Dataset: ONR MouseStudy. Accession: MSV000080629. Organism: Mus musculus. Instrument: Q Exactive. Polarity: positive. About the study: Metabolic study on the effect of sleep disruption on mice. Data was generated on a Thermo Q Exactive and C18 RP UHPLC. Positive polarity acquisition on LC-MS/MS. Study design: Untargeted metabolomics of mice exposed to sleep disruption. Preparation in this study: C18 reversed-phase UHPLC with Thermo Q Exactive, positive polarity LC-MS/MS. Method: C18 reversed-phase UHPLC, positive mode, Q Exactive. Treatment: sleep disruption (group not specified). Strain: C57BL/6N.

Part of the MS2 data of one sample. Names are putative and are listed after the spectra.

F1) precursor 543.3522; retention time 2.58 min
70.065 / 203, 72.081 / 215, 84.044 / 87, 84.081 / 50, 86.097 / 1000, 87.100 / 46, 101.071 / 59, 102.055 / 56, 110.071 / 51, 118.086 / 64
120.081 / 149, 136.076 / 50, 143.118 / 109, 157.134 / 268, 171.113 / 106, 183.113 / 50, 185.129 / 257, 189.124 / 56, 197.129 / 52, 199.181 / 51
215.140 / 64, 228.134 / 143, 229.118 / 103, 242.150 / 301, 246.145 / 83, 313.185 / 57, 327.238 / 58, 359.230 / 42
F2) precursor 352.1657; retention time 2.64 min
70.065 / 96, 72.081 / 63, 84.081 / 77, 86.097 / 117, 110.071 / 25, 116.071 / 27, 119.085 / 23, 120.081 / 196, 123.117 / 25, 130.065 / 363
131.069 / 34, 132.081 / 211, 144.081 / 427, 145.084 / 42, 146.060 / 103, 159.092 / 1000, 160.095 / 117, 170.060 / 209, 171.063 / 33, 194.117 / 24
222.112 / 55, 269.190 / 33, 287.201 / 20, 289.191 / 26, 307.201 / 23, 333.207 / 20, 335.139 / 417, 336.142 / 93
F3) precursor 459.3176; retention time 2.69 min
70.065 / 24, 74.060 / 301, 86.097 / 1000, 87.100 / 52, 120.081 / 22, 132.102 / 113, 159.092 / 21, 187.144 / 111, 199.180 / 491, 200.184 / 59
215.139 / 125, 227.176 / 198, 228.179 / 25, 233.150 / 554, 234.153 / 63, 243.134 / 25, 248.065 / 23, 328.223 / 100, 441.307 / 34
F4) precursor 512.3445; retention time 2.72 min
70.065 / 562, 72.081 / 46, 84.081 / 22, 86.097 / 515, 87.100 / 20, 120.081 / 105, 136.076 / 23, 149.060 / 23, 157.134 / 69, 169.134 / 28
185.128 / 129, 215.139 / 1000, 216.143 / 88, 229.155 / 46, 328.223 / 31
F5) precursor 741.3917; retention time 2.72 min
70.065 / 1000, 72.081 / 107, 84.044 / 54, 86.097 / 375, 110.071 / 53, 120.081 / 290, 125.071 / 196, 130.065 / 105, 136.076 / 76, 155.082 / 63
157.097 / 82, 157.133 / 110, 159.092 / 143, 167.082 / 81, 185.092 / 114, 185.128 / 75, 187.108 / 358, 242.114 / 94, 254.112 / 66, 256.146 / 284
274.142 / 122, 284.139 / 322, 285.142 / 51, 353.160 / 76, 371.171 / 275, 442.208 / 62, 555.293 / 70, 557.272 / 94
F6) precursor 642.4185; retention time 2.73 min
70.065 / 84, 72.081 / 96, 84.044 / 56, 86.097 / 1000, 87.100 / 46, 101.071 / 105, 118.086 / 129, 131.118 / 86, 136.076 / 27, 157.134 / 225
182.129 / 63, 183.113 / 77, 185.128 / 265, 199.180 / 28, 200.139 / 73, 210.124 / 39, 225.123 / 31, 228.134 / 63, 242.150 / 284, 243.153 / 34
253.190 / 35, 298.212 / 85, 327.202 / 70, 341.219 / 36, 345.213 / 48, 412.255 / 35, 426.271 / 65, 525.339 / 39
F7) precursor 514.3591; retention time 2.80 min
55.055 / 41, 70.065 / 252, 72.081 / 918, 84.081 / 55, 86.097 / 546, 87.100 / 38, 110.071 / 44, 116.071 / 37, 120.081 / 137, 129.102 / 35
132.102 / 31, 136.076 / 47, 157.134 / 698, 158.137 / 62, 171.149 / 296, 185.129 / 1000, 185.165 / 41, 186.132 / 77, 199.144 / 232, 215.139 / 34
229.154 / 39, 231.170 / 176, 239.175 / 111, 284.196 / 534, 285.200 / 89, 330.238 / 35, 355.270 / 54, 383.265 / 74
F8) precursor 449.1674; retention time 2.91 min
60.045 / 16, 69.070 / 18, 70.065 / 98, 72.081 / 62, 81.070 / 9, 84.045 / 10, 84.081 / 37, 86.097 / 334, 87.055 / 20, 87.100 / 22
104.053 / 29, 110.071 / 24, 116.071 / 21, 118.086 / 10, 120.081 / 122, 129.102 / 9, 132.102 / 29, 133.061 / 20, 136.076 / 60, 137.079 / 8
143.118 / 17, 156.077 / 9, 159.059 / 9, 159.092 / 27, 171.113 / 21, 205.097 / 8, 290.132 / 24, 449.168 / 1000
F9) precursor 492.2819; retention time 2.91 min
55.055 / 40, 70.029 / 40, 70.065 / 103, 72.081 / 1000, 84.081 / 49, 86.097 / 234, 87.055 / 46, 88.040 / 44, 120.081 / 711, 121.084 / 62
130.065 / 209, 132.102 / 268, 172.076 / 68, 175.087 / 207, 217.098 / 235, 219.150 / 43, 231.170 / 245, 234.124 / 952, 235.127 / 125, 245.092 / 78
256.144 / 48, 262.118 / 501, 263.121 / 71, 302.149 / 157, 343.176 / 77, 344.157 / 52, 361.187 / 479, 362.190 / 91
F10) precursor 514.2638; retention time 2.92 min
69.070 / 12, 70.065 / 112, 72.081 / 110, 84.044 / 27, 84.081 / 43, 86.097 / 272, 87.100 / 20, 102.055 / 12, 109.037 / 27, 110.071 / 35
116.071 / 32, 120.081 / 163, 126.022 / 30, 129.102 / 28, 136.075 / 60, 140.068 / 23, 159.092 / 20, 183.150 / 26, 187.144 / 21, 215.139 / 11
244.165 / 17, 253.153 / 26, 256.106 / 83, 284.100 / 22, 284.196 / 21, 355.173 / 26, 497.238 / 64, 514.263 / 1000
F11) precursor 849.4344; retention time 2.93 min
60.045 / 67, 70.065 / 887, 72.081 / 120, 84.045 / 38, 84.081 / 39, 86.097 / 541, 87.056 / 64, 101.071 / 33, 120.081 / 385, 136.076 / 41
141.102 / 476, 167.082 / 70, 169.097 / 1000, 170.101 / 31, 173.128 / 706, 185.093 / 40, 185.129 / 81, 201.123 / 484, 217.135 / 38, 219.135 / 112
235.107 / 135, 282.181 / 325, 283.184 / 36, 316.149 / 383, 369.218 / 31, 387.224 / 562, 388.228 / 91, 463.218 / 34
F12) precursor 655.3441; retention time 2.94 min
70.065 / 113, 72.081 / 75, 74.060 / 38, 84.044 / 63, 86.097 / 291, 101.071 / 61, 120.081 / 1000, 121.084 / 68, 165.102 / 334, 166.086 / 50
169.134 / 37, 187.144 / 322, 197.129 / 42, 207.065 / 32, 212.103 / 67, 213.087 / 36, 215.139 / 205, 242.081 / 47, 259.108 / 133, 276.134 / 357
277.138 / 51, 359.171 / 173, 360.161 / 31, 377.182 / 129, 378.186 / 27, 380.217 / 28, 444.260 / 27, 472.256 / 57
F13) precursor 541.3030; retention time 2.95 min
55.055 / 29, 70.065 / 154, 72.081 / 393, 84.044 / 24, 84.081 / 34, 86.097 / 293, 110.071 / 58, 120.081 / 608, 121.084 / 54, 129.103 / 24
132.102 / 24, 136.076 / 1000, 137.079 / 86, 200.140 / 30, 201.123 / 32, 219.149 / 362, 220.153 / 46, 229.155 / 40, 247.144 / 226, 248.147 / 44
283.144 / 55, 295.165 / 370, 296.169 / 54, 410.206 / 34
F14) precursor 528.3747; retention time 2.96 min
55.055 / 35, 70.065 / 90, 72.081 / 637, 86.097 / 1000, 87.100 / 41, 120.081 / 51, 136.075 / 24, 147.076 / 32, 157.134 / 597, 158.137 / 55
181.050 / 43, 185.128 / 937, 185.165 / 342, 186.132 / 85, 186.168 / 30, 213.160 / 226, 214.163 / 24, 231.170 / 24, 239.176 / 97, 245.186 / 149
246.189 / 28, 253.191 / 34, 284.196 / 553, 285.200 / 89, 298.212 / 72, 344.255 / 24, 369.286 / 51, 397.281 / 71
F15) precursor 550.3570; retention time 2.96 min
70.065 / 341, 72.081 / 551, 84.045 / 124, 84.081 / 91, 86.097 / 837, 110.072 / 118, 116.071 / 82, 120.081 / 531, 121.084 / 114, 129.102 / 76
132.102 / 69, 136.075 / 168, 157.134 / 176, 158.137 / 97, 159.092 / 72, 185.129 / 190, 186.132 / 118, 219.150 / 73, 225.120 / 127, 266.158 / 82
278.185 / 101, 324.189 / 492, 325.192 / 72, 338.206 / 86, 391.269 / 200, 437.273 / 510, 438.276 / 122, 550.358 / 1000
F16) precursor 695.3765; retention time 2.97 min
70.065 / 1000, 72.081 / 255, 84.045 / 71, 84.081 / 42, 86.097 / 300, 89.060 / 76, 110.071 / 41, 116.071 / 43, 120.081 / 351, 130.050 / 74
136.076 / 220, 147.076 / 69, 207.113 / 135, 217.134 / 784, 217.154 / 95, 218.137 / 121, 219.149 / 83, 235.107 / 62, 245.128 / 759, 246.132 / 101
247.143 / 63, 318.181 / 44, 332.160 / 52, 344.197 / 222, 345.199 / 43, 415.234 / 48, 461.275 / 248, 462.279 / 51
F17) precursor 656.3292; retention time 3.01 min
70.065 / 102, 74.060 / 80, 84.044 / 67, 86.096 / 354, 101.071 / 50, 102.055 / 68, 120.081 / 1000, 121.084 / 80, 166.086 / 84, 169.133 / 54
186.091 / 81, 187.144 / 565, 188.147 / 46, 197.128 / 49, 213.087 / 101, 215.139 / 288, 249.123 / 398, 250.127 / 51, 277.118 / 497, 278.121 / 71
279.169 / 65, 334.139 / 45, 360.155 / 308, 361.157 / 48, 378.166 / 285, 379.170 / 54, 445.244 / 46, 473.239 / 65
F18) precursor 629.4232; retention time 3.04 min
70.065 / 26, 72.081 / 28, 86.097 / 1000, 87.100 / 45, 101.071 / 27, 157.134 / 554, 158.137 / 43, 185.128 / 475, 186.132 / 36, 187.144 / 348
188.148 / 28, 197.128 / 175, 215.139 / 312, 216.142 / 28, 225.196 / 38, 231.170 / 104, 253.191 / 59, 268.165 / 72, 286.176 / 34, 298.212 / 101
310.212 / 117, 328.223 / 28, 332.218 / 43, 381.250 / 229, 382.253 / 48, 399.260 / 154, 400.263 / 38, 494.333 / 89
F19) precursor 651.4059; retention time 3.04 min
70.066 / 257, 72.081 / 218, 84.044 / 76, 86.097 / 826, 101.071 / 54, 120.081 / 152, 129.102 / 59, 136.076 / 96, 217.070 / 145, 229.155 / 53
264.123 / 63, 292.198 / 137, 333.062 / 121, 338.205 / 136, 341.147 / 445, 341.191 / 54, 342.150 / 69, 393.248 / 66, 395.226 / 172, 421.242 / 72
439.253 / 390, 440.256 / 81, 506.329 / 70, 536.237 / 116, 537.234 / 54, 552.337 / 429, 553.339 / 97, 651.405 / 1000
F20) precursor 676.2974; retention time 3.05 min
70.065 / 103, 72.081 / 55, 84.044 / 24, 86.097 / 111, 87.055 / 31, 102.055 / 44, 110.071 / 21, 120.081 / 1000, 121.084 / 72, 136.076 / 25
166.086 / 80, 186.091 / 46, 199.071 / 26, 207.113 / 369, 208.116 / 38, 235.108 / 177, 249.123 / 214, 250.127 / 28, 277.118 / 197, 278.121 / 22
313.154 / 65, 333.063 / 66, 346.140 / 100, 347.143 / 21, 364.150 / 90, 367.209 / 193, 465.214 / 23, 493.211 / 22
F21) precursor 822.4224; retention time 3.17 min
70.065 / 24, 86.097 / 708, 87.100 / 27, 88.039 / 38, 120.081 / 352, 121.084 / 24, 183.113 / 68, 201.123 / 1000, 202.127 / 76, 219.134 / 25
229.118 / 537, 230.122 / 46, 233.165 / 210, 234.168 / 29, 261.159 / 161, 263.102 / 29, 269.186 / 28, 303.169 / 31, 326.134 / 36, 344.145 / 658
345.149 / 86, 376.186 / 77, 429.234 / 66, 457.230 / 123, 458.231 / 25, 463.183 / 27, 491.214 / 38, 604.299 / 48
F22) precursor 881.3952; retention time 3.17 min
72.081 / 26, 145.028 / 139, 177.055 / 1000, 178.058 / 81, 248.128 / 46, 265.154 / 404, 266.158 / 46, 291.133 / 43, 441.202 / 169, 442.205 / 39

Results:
F1 (543.3522): C25H47N6O7+; most likely C25H46N6O7 as [M+H]+. No structure assigned.
Annotated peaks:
  70.065 C4H8N+
  72.081 C4H10N+
  84.044 C4H6NO+
  84.081 C5H10N+
  86.097 C5H12N+
  101.071 C4H9N2O+
  102.055 C4H8NO2+
  110.071 C5H8N3+
  118.086 C5H12NO2+
  120.081 C8H10N+
  136.076 C8H10NO+
  143.118 C7H15N2O+
  157.134 C8H17N2O+
  171.113 C8H15N2O2+
  183.113 C9H15N2O2+
  185.129 C9H17N2O2+
  189.124 C8H17N2O3+
  197.129 C10H17N2O2+
  199.181 C11H23N2O+
  215.140 C10H19N2O3+
  228.134 C10H18N3O3+
  229.118 C10H17N2O4+
  242.150 C11H20N3O3+
  246.145 C10H20N3O4+
  327.238 C16H31N4O3+
  359.230 C16H31N4O5+ (C9H16N2O2 lost)
F2 (352.1657): Formula C20H21N3O3, ion [M+H]+. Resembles Trp-Phe (NC(Cc1c[nH]c2ccccc12)C(=O)NC(Cc1ccccc1)C(=O)O) but not peak for peak; possibly an isomer.
Annotated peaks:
  120.081 C8H10N+
  130.065 C9H8N+
  132.081 C9H10N+
  144.081 C10H10N+
  146.060 C9H8NO+
  159.092 C10H11N2+ (C10H11NO3 lost)
  170.060 C11H8NO+ (C9H14N2O2 lost)
  335.139 C20H19N2O3+ (NH3 lost)
F3 (459.3176): C22H43N4O6+; most likely C22H42N4O6 as [M+H]+. No structure assigned.
Annotated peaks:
  74.060 C3H8NO+
  86.097 C5H12N+
  132.102 C6H14NO2+
  187.144 C9H19N2O2+
  199.180 C11H23N2O+
  215.139 C10H19N2O3+
  227.176 C12H23N2O2+
  233.150 C10H21N2O4+
  328.223 C16H30N3O4+ (C6H13NO2 lost)
F4 (512.3445): C25H46N5O6+; most likely C25H45N5O6 as [M+H]+. No structure assigned.
Annotated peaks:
  70.065 C4H8N+
  72.081 C4H10N+
  86.097 C5H12N+
  120.081 C8H10N+
  157.134 C8H17N2O+
  185.128 C9H17N2O2+
  215.139 C10H19N2O3+
  229.155 C11H21N2O3+
F5 (741.3917): C36H53N8O9+; most likely C36H52N8O9 as [M+H]+. No structure assigned.
Annotated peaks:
  70.065 C4H8N+
  72.081 C4H10N+
  84.044 C4H6NO+
  86.097 C5H12N+
  110.071 C5H8N3+
  120.081 C8H10N+
  125.071 C6H9N2O+
  130.065 C9H8N+
  136.076 C8H10NO+
  155.082 C7H11N2O2+
  157.097 C7H13N2O2+
  157.133 C8H17N2O+
  159.092 C10H11N2+
  167.082 C8H11N2O2+
  185.092 C8H13N2O3+
  185.128 C9H17N2O2+
  187.108 C8H15N2O3+
  242.114 C10H16N3O4+
  256.146 C17H20O2+•
  274.142 C12H16N7O+
  284.139 C16H18N3O2+
  555.293 C28H39N6O6+ (C8H14N2O3 lost)
F6 (642.4185): C30H56N7O8+; most likely C30H55N7O8 as [M+H]+. No structure assigned.
Annotated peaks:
  70.065 C4H8N+
  72.081 C4H10N+
  84.044 C4H6NO+
  86.097 C5H12N+
  101.071 C4H9N2O+
  118.086 C5H12NO2+
  131.118 C6H15N2O+
  157.134 C8H17N2O+
  182.129 C9H16N3O+
  183.113 C9H15N2O2+
  185.128 C9H17N2O2+
  200.139 C9H18N3O2+
  228.134 C10H18N3O3+
  242.150 C11H20N3O3+
  298.212 C15H28N3O3+
  345.213 C15H29N4O5+
  426.271 C20H36N5O5+
F7 (514.3591): C25H48N5O6+; most likely C25H47N5O6 as [M+H]+. No structure assigned.
Annotated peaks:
  55.055 C4H7+
  70.065 C4H8N+
  72.081 C4H10N+
  84.081 C5H10N+
  86.097 C5H12N+
  110.071 C5H8N3+
  120.081 C8H10N+
  136.076 C8H10NO+
  157.134 C8H17N2O+
  171.149 C9H19N2O+
  185.129 C9H17N2O2+
  185.165 C10H21N2O+
  199.144 C10H19N2O2+
  231.170 C11H23N2O3+
  239.175 C13H23N2O2+
  284.196 C14H26N3O3+
  355.270 C18H35N4O3+ (C7H13NO3 lost)
  383.265 C19H35N4O4+ (C6H13NO2 lost)
F8 (449.1674): C23H26N2NaO6+; most likely C23H26N2O6 as [M+Na]+. No structure assigned. This ion alone may not settle the call.
Annotated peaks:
  60.045 C2H6NO+
  69.070 C5H9+
  70.065 C4H8N+
  72.081 C4H10N+
  84.081 C5H10N+
  86.097 C5H12N+
  87.055 C3H7N2O+
  116.071 C5H10NO2+
  120.081 C8H10N+
  132.102 C6H14NO2+
  133.061 C4H9N2O3+
  136.076 C8H10NO+
  143.118 C7H15N2O+
  159.092 C10H11N2+
  171.113 C8H15N2O2+
  449.168 C23H26N2NaO6+ precursor
F9 (492.2819): C24H38N5O6+; most likely C24H37N5O6 as [M+H]+. No structure assigned. Class: Polypeptides.
Chance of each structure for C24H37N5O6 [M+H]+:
  CC(C)CC(NC(=O)C(NC(=O)C(Cc1ccccc1)NC(=O)C(N)CC(N)=O)C(C)C)C(=O)O (in silico): 0.13
  CCC(C)C(NC(=O)C(NC(=O)C(Cc1ccccc1)NC(=O)C(N)CC(N)=O)C(C)C)C(=O)O (in silico): 0.05
  something else: 0.82
Annotated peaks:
  70.065 C4H8N+
  72.081 C4H10N+
  84.081 C5H10N+
  86.097 C5H12N+
  87.055 C3H7N2O+
  88.040 C3H6NO2+
  120.081 C8H10N+
  130.065 C9H8N+
  132.102 C6H14NO2+
  172.076 C11H10NO+
  175.087 C10H11N2O+
  217.098 C12H13N2O2+
  231.170 C11H23N2O3+
  234.124 C12H16N3O2+
  245.092 C13H13N2O3+
  256.144 C15H18N3O+
  262.118 C13H16N3O3+
  302.149 C16H20N3O3+ (C8H18N2O3 lost)
  343.176 C18H23N4O3+ (C6H15NO3 lost)
  344.157 C13H22N5O6+ (C11H16 lost)
  361.187 C18H25N4O4+ (C6H13NO2 lost)
F10 (514.2638): C24H37N5NaO6+; most likely C24H37N5O6 as [M+Na]+. No structure assigned. This ion alone may not settle the call.
Annotated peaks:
  69.070 C5H9+
  70.065 C4H8N+
  72.081 C4H10N+
  84.044 C4H6NO+
  84.081 C5H10N+
  86.097 C5H12N+
  102.055 C4H8NO2+
  109.037 C3H6N2NaO+
  110.071 C5H8N3+
  116.071 C5H10NO2+
  120.081 C8H10N+
  129.102 C6H13N2O+
  136.075 C8H10NO+
  140.068 C5H11NNaO2+
  159.092 C10H11N2+
  183.150 C10H19N2O+
  187.144 C9H19N2O2+
  215.139 C10H19N2O3+
  244.165 C11H22N3O3+
  253.153 C11H22N2NaO3+
  256.106 C12H15N3NaO2+
  284.100 C13H15N3NaO3+
  284.196 C14H26N3O3+
  355.173 C17H24N4NaO3+ (C7H13NO3 lost)
  497.238 C24H34N4NaO6+ (NH3 lost)
  514.263 C24H37N5NaO6+ precursor
F11 (849.4344): C39H61N8O13+; most likely C39H60N8O13 as [M+H]+. No structure assigned.
Annotated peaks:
  60.045 C2H6NO+
  70.065 C4H8N+
  72.081 C4H10N+
  86.097 C5H12N+
  87.056 C3H7N2O+
  120.081 C8H10N+
  136.076 C8H10NO+
  141.102 C7H13N2O+
  167.082 C8H11N2O2+
  169.097 C8H13N2O2+
  173.128 C8H17N2O2+
  185.129 C9H17N2O2+
  201.123 C9H17N2O3+
  235.107 C12H15N2O3+
  282.181 C14H24N3O3+
F12 (655.3441): C33H47N6O8+; most likely C33H46N6O8 as [M+H]+. No structure assigned.
Annotated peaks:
  70.065 C4H8N+
  72.081 C4H10N+
  84.044 C4H6NO+
  86.097 C5H12N+
  101.071 C4H9N2O+
  120.081 C8H10N+
  165.102 C9H13N2O+
  166.086 C9H12NO2+
  187.144 C9H19N2O2+
  197.129 C10H17N2O2+
  212.103 C9H14N3O3+
  215.139 C10H19N2O3+
  242.081 C14H12NO3+
  259.108 C14H15N2O3+
  276.134 C14H18N3O3+
  377.182 C18H25N4O5+
  472.256 C24H34N5O5+ (C9H13NO3 lost)
F13 (541.3030): C29H41N4O6+; most likely C29H40N4O6 as [M+H]+. No structure assigned.
Chance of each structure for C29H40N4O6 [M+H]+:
  CCC(C)C(NC(=O)C(Cc1ccc(O)cc1)NC(=O)C(Cc1ccccc1)NC(=O)C(N)C(C)C)C(=O)O (in silico): 0.12
  something else: 0.88
Annotated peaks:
  70.065 C4H8N+
  72.081 C4H10N+
  86.097 C5H12N+
  110.071 C5H8N3+
  120.081 C8H10N+
  136.076 C8H10NO+
  219.149 C13H19N2O+
  229.155 C11H21N2O3+
  247.144 C14H19N2O2+
  283.144 C17H19N2O2+
  295.165 C15H23N2O4+
F14 (528.3747): C26H50N5O6+; most likely C26H49N5O6 as [M+H]+. No structure assigned.
Annotated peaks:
  70.065 C4H8N+
  72.081 C4H10N+
  86.097 C5H12N+
  120.081 C8H10N+
  157.134 C8H17N2O+
  181.050 C9H9O4+
  185.128 C9H17N2O2+
  185.165 C10H21N2O+
  213.160 C11H21N2O2+
  239.176 C13H23N2O2+
  245.186 C12H25N2O3+
  284.196 C14H26N3O3+
  298.212 C15H28N3O3+
  369.286 C19H37N4O3+ (C7H13NO3 lost)
  397.281 C20H37N4O4+ (C6H13NO2 lost)
F15 (550.3570): C26H49N5NaO6+; most likely C26H49N5O6 as [M+Na]+. No structure assigned. This ion alone may not settle the call.
Annotated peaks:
  70.065 C4H8N+
  72.081 C4H10N+
  84.045 C4H6NO+
  84.081 C5H10N+
  86.097 C5H12N+
  110.072 C5H8N3+
  116.071 C5H10NO2+
  120.081 C8H10N+
  129.102 C6H13N2O+
  132.102 C6H14NO2+
  136.075 C8H10NO+
  157.134 C8H17N2O+
  159.092 C10H11N2+
  185.129 C9H17N2O2+
  186.132 C5H17N5NaO+
  219.150 C13H19N2O+
  225.120 C6H17N4O5+
  266.158 C10H21N5NaO2+
  278.185 C13H25N3NaO2+
  338.206 C15H29N3NaO4+
  391.269 C19H36N4NaO3+ (C7H13NO3 lost)
  437.273 C20H38N4NaO5+ (C6H11NO lost)
  550.358 C26H49N5NaO6+ precursor
F16 (695.3765): C36H51N6O8+; most likely C36H50N6O8 as [M+H]+. No structure assigned. Class: Polypeptides.
Chance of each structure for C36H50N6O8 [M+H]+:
  CC(NC(=O)C(N)Cc1ccc(O)cc1)C(=O)N1CCCC1C(=O)NC(Cc1ccccc1)C(=O)NC(C(=O)NC(C(=O)O)C(C)C)C(C)C (in silico): 0.23
  something else: 0.77
Annotated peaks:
  70.065 C4H8N+
  72.081 C4H10N+
  84.045 C4H6NO+
  84.081 C5H10N+
  86.097 C5H12N+
  110.071 C5H8N3+
  116.071 C5H10NO2+
  120.081 C8H10N+
  130.050 C5H8NO3+
  136.076 C8H10NO+
  147.076 C5H11N2O3+
  207.113 C11H15N2O2+
  217.134 C13H17N2O+
  217.154 C10H21N2O3+
  219.149 C13H19N2O+
  235.107 C12H15N2O3+
  245.128 C14H17N2O2+
  247.143 C14H19N2O2+
  318.181 C17H24N3O3+
  332.160 C17H22N3O4+
  344.197 C19H26N3O3+
  461.275 C24H37N4O5+
F17 (656.3292): C33H46N5O9+; most likely C33H45N5O9 as [M+H]+. No structure assigned. Class: Carboxylic acids and derivatives.
Chance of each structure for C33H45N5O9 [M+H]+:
  CCC(C)C(NC(=O)C(NC(=O)C(CCC(=O)O)NC(=O)C(N)Cc1ccccc1)C(C)O)C(=O)NC(Cc1ccccc1)C(=O)O (in silico): 0.07
  CC(C)CC(NC(=O)C(NC(=O)C(CCC(=O)O)NC(=O)C(N)Cc1ccccc1)C(C)O)C(=O)NC(Cc1ccccc1)C(=O)O (in silico): 0.06
  something else: 0.87
Annotated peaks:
  70.065 C4H8N+
  74.060 C3H8NO+
  84.044 C4H6NO+
  86.096 C5H12N+
  101.071 C4H9N2O+
  102.055 C4H8NO2+
  120.081 C8H10N+
  166.086 C9H12NO2+
  169.133 C9H17N2O+
  186.091 C12H12NO+
  187.144 C9H19N2O2+
  197.128 C10H17N2O2+
  213.087 C9H13N2O4+
  215.139 C10H19N2O3+
  249.123 C13H17N2O3+
  277.118 C14H17N2O4+
  279.169 C15H23N2O3+
  334.139 C16H20N3O5+
  360.155 C18H22N3O5+
  378.166 C18H24N3O6+
  473.239 C24H33N4O6+ (C9H13NO3 lost)
F18 (629.4232): C30H57N6O8+; most likely C30H56N6O8 as [M+H]+. No structure assigned.
Annotated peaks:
  86.097 C5H12N+
  157.134 C8H17N2O+
  185.128 C9H17N2O2+
  187.144 C9H19N2O2+
  197.128 C10H17N2O2+
  215.139 C10H19N2O3+
  231.170 C11H23N2O3+
  253.191 C14H25N2O2+
  268.165 C13H22N3O3+
  298.212 C15H28N3O3+
  310.212 C16H28N3O3+
  332.218 C15H30N3O5+
  399.260 C19H35N4O5+
  494.333 C25H44N5O5+ (C5H13NO3 lost)
F19 (651.4059): C30H56N6NaO8+; most likely C30H56N6O8 as [M+Na]+. No structure assigned. This ion alone may not settle the call.
Annotated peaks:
  70.066 C4H8N+
  72.081 C4H10N+
  84.044 C4H6NO+
  86.097 C5H12N+
  101.071 C4H9N2O+
  120.081 C8H10N+
  129.102 C6H13N2O+
  136.076 C8H10NO+
  292.198 C11H26N5O4+
  338.205 C15H29N3NaO4+
  506.329 C24H45N5NaO5+ (C6H11NO3 lost)
  651.405 C30H56N6NaO8+ precursor
F20 (676.2974): C35H42N5O9+; most likely C35H41N5O9 as [M+H]+. No structure assigned. Class: Carboxylic acids and derivatives.
Chance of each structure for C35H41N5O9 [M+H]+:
  NC(Cc1ccccc1)C(=O)NC(CCC(=O)O)C(=O)NC(CO)C(=O)NC(Cc1ccccc1)C(=O)NC(Cc1ccccc1)C(=O)O (in silico): 0.19
  NC(CO)C(=O)NC(Cc1ccccc1)C(=O)NC(CCC(=O)O)C(=O)NC(Cc1ccccc1)C(=O)NC(Cc1ccccc1)C(=O)O (in silico): 0.03
  something else: 0.78
Annotated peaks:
  70.065 C4H8N+
  72.081 C4H10N+
  86.097 C5H12N+
  102.055 C4H8NO2+
  120.081 C8H10N+
  166.086 C9H12NO2+
  186.091 C12H12NO+
  207.113 C11H15N2O2+
  235.108 C12H15N2O3+
  249.123 C13H17N2O3+
  277.118 C14H17N2O4+
  313.154 C18H21N2O3+
  333.063 C17H9N4O4+
  346.140 C17H20N3O5+
  364.150 C17H22N3O6+
  367.209 C15H31N2O8+
F21 (822.4224): C38H60N7O13+; most likely C38H59N7O13 as [M+H]+. No structure assigned.
Annotated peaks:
  86.097 C5H12N+
  120.081 C8H10N+
  183.113 C9H15N2O2+
  201.123 C9H17N2O3+
  229.118 C10H17N2O4+
  233.165 C14H21N2O+
  261.159 C15H21N2O2+
F22 (881.3952): The ion is C48H57N4O12+.
Chance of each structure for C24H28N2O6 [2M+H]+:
  Diferuloyl putrescine, COc1cc(C=CC(=O)NCCCCNC(=O)C=Cc2ccc(O)c(OC)c2)ccc1O: 0.30
  something else: 0.70
Annotated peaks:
  145.028 C9H5O2+
  177.055 C10H9O3+
  248.128 C14H18NO3+
  265.154 C14H21N2O3+
  291.133 C15H19N2O4+
  441.202 C24H29N2O6+
